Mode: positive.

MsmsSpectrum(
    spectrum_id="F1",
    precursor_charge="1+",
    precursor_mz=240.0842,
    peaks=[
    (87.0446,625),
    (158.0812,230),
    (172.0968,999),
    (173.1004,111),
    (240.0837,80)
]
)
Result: C9H15NNaO5+; most likely C9H15NO5 as [M+Na]+. No structure assigned. Class: Carboxylic acids and derivatives. This ion alone may not settle the call. Estimated probability 0.92. Retention 462 s.
Peak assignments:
240.0837 C9H15NNaO5+ (precursor)
172.0968 C8H14NO3+
158.0812 C7H12NO3+
87.0446 C4H7O2+

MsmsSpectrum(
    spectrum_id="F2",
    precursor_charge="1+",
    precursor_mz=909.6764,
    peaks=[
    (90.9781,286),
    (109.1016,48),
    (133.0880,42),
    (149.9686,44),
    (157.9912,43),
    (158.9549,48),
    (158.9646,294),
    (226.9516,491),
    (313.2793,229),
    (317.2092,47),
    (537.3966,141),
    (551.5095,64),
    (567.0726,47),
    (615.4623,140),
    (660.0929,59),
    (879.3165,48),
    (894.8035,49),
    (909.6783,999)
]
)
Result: Unknown. Retention 462 s.

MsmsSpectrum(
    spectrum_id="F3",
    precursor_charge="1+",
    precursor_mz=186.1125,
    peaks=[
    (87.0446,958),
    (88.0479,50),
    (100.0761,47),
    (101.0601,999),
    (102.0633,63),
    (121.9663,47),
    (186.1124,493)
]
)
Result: Ion formula C9H16NO3+; adduct and structure open. Estimated probability 0.99. Retention 464 s.
Peak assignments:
186.1124 C9H16NO3+ (precursor)
101.0601 C5H9O2+
100.0761 C5H10NO+
87.0446 C4H7O2+

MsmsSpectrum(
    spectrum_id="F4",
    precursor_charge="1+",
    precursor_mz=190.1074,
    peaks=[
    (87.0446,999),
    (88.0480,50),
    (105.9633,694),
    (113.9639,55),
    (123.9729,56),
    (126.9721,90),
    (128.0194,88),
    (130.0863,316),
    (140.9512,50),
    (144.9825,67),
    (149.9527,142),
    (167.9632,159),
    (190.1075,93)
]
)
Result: Ion formula C8H16NO4+; adduct and structure open. Class: Carboxylic acids and derivatives. Estimated probability 0.99. Retention 472 s.
Peak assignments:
190.1075 C8H16NO4+ (precursor)
130.0863 C6H12NO2+
87.0446 C4H7O2+

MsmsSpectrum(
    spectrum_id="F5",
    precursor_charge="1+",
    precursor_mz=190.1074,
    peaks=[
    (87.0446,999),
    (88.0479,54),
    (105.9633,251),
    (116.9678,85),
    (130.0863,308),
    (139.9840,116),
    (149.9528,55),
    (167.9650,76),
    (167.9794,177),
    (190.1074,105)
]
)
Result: Ion formula C8H16NO4+; adduct and structure open. Estimated probability 1.00. Retention 478 s.
Peak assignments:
190.1074 C8H16NO4+ (precursor)
130.0863 C6H12NO2+
87.0446 C4H7O2+

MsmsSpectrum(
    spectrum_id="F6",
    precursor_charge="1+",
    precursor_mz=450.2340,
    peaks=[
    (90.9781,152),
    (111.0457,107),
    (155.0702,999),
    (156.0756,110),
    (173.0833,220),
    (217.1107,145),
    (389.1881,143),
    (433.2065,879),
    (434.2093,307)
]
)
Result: Ion formula C20H36NO10+; adduct and structure open. Class: Carboxylic acids and derivatives. Estimated probability 0.99. Retention 482 s.
Peak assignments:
433.2065 C20H33O10+
217.1107 C13H15NO2+•
173.0833 C11H11NO+•
155.0702 C8H11O3+

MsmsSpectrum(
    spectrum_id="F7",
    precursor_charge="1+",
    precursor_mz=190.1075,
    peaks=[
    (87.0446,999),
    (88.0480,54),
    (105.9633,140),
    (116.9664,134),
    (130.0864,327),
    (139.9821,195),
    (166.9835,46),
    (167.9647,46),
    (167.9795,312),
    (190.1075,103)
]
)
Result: Ion formula C8H16NO4+; adduct and structure open. Estimated probability 1.00. Retention 484 s.
Peak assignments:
190.1075 C8H16NO4+ (precursor)
130.0864 C6H12NO2+
87.0446 C4H7O2+

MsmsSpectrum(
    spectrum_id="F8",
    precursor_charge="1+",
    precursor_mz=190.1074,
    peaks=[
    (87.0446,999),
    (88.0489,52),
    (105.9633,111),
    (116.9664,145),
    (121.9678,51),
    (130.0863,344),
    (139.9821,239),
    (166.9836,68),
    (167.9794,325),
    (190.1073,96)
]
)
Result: Ion formula C8H16NO4+; adduct and structure open. Class: Carboxylic acids and derivatives. Estimated probability 1.00. Retention 489 s.
Peak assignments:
190.1073 C8H16NO4+ (precursor)
130.0863 C6H12NO2+
87.0446 C4H7O2+

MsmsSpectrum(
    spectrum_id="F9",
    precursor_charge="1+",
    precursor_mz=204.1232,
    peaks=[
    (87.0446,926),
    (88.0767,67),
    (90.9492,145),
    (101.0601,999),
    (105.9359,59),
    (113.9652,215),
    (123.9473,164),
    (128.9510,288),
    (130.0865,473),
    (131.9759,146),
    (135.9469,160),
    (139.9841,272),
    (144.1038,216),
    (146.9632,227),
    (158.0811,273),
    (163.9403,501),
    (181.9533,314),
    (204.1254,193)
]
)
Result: Ion formula C9H18NO4+; adduct and structure open. Class: Carboxylic acids and derivatives. Estimated probability 0.99. Retention 491 s.
Peak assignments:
204.1254 C9H18NO4+ (precursor)
158.0811 C7H12NO3+
130.0865 C6H12NO2+
101.0601 C5H9O2+
88.0767 C4H10NO+
87.0446 C4H7O2+

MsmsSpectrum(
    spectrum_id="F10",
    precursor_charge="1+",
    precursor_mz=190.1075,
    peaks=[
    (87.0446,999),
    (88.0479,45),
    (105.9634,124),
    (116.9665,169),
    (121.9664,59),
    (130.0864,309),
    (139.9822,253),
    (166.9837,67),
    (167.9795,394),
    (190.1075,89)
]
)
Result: Ion formula C8H16NO4+; adduct and structure open. Class: Carboxylic acids and derivatives. Estimated probability 1.00. Retention 494 s.
Peak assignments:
190.1075 C8H16NO4+ (precursor)
130.0864 C6H12NO2+
87.0446 C4H7O2+

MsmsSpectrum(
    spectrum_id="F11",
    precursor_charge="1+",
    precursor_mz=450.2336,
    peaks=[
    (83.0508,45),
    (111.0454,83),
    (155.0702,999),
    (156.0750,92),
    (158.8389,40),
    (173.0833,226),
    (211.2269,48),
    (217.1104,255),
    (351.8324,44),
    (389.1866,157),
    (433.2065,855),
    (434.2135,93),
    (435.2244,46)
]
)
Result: Ion formula C20H36NO10+; adduct and structure open. Estimated probability 0.99. Retention 508 s.
Peak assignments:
433.2065 C20H33O10+
217.1104 C13H15NO2+•
173.0833 C11H11NO+•
155.0702 C8H11O3+

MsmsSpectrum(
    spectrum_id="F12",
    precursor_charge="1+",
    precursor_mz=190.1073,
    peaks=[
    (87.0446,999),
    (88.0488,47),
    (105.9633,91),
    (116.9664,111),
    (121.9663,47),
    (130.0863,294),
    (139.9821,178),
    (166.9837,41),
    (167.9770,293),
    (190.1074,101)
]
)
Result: Ion formula C8H16NO4+; adduct and structure open. Class: Carboxylic acids and derivatives. Estimated probability 1.00. Retention 511 s.
Peak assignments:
190.1074 C8H16NO4+ (precursor)
130.0863 C6H12NO2+
87.0446 C4H7O2+

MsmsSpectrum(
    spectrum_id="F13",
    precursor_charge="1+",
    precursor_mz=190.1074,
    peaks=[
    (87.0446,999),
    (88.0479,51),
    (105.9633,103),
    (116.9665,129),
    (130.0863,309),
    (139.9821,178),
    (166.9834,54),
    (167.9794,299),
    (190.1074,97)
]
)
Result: Ion formula C8H16NO4+; adduct and structure open. Class: Carboxylic acids and derivatives. Estimated probability 1.00. Retention 516 s.
Peak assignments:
190.1074 C8H16NO4+ (precursor)
130.0863 C6H12NO2+
87.0446 C4H7O2+

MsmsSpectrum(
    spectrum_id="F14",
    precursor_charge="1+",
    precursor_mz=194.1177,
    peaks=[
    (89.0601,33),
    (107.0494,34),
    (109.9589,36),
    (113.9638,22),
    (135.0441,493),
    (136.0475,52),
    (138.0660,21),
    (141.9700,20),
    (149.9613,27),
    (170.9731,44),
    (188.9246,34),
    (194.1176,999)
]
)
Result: Ion formula C11H16NO2+; adduct and structure open. Estimated probability 0.99. Retention 518 s.
Peak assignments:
194.1176 C11H16NO2+ (precursor)
135.0441 C8H7O2+
107.0494 C7H7O+

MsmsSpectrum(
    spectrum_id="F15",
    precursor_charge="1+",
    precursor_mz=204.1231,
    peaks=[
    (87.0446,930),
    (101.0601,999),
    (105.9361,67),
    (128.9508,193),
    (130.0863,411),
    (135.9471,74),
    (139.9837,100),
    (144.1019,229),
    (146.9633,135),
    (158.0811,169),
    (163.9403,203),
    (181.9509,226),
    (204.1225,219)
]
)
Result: Ion formula C9H18NO4+; adduct and structure open. Class: Carboxylic acids and derivatives. Estimated probability 0.99. Retention 519 s.
Peak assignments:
204.1225 C9H18NO4+ (precursor)
158.0811 C7H12NO3+
144.1019 C7H14NO2+
130.0863 C6H12NO2+
101.0601 C5H9O2+
87.0446 C4H7O2+

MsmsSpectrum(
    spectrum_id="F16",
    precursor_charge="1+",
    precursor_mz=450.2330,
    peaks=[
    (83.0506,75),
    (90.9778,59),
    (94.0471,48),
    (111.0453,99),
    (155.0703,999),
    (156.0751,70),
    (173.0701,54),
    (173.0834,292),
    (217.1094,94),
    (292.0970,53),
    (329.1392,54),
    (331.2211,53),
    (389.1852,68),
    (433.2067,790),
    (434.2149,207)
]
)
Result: Ion formula C20H36NO10+; adduct and structure open. Estimated probability 0.99. Retention 519 s.
Peak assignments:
434.2149 C20H34O10+•
433.2067 C20H33O10+
173.0834 C11H11NO+•
155.0703 C8H11O3+
111.0453 C6H7O2+

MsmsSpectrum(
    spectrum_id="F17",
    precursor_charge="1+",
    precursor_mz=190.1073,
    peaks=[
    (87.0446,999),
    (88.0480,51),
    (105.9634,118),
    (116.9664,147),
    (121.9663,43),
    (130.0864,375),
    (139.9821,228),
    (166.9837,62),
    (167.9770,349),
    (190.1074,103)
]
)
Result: Ion formula C8H16NO4+; adduct and structure open. Class: Carboxylic acids and derivatives. Estimated probability 1.00. Retention 521 s.
Peak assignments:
190.1074 C8H16NO4+ (precursor)
130.0864 C6H12NO2+
87.0446 C4H7O2+

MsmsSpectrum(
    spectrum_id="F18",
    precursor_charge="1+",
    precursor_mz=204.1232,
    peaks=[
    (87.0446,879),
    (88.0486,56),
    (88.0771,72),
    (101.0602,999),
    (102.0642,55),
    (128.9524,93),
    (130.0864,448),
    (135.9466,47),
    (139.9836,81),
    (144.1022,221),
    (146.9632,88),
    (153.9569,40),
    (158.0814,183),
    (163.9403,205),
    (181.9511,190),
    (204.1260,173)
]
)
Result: Ion formula C9H18NO4+; adduct and structure open. Estimated probability 0.99. Retention 524 s.
Peak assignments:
204.1260 C9H18NO4+ (precursor)
158.0814 C7H12NO3+
144.1022 C7H14NO2+
130.0864 C6H12NO2+
101.0602 C5H9O2+
87.0446 C4H7O2+

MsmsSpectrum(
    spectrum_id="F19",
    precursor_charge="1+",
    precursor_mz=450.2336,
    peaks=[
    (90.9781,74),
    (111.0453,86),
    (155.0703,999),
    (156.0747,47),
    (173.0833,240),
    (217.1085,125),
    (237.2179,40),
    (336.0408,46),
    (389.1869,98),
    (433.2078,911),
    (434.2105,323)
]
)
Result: Ion formula C20H36NO10+; adduct and structure open. Class: Carboxylic acids and derivatives. Estimated probability 0.99. Retention 525 s.
Peak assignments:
433.2078 C20H33O10+
217.1085 C10H17O5+
173.0833 C11H11NO+•
155.0703 C8H11O3+
111.0453 C6H7O2+

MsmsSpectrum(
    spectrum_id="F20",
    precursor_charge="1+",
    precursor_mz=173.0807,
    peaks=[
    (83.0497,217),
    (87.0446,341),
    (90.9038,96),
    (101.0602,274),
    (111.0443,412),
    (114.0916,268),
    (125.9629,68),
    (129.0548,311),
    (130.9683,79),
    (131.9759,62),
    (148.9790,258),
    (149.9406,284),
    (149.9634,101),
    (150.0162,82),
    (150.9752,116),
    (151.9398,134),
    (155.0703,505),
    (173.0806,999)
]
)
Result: Ion formula C8H13O4+; adduct and structure open. Estimated probability 0.99. Retention 525 s.
Peak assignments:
173.0806 C8H13O4+ (precursor)
155.0703 C8H11O3+
129.0548 C6H9O3+
111.0443 C6H7O2+
101.0602 C5H9O2+
87.0446 C4H7O2+
83.0497 C5H7O+

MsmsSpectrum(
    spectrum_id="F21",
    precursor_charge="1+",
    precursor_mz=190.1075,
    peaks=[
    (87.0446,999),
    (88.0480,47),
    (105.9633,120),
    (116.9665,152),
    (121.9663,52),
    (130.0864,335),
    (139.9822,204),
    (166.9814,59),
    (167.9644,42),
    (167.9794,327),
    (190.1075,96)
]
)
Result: Ion formula C8H16NO4+; adduct and structure open. Class: Carboxylic acids and derivatives. Estimated probability 1.00. Retention 527 s.
Peak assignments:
190.1075 C8H16NO4+ (precursor)
130.0864 C6H12NO2+
87.0446 C4H7O2+

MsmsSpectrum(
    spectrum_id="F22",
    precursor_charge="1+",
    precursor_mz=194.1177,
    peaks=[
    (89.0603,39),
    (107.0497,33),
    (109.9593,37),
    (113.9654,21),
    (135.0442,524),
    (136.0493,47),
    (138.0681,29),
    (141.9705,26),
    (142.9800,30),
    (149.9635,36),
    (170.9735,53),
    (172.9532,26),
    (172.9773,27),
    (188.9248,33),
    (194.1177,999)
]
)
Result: Ion formula C11H16NO2+; adduct and structure open. Estimated probability 0.99. Retention 529 s.
Peak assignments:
194.1177 C11H16NO2+ (precursor)
135.0442 C8H7O2+
107.0497 C7H7O+

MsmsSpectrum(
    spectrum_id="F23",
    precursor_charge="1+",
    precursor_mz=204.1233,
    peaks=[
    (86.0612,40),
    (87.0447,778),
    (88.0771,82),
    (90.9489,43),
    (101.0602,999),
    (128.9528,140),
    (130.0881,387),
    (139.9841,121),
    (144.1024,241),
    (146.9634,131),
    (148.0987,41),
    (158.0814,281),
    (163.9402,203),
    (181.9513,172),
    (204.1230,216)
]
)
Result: Ion formula C9H18NO4+; adduct and structure open. Class: Carboxylic acids and derivatives. Estimated probability 0.99. Retention 530 s.
Peak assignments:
204.1230 C9H18NO4+ (precursor)
158.0814 C7H12NO3+
144.1024 C7H14NO2+
101.0602 C5H9O2+
87.0447 C4H7O2+
86.0612 C4H8NO+

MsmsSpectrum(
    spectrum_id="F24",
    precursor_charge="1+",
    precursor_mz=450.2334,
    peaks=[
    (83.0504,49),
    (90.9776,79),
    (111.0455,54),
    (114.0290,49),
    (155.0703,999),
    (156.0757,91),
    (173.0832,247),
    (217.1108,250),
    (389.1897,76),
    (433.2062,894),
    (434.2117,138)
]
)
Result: Ion formula C20H36NO10+; adduct and structure open. Class: Carboxylic acids and derivatives. Estimated probability 0.99. Retention 530 s.
Peak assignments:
217.1108 C13H15NO2+•
173.0832 C11H11NO+•
155.0703 C8H11O3+

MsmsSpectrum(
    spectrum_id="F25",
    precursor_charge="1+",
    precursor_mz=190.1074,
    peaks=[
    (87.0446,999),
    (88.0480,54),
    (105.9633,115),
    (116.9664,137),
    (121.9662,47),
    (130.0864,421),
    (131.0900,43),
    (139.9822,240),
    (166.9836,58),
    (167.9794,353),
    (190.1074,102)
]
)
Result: Ion formula C8H16NO4+; adduct and structure open. Estimated probability 1.00. Retention 532 s.
Peak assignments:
190.1074 C8H16NO4+ (precursor)
130.0864 C6H12NO2+
87.0446 C4H7O2+

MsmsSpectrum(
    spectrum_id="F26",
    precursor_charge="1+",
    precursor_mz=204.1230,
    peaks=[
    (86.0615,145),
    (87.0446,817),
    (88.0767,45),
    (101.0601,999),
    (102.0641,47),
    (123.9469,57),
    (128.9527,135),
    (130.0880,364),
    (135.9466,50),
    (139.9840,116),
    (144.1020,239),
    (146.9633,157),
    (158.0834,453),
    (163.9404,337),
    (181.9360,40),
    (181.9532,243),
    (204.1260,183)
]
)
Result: Ion formula C9H18NO4+; adduct and structure open. Class: Carboxylic acids and derivatives. Estimated probability 0.99. Retention 535 s.
Peak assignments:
204.1260 C9H18NO4+ (precursor)
144.1020 C7H14NO2+
101.0601 C5H9O2+
88.0767 C4H10NO+
87.0446 C4H7O2+

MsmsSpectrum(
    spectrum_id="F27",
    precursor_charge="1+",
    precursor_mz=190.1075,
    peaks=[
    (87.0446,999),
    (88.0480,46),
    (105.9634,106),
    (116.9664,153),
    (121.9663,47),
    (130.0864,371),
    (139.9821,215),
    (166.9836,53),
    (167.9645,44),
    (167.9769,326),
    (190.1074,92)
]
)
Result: Ion formula C8H16NO4+; adduct and structure open. Class: Carboxylic acids and derivatives. Estimated probability 1.00. Retention 537 s.
Peak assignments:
190.1074 C8H16NO4+ (precursor)
130.0864 C6H12NO2+
87.0446 C4H7O2+

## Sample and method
Source: Zea mays
Acquired on: Q-Exactive
Study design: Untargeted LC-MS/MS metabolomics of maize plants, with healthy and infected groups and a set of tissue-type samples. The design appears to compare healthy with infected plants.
Run details: method: Q-Exactive LC-MS/MS
Project: 3D-Maize I
Tags: Maize, Metabolomics, LC-MS/MS
